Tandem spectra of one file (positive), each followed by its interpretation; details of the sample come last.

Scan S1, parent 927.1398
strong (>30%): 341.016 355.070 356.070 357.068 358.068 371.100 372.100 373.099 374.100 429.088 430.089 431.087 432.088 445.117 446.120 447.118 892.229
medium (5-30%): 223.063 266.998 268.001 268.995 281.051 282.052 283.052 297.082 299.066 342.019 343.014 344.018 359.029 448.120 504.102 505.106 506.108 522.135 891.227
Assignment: No confident match or formula. Retention time: 409 s.

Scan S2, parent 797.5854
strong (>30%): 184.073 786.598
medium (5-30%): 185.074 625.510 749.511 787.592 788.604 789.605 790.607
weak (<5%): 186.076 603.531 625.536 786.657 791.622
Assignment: Not annotated. Retention time: 413 s.

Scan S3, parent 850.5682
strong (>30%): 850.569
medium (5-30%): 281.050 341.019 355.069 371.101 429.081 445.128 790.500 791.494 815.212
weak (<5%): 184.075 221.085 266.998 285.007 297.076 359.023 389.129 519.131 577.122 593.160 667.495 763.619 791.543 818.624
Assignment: Unknown. Retention time: 427 s.

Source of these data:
Run type: pooled QC
Title: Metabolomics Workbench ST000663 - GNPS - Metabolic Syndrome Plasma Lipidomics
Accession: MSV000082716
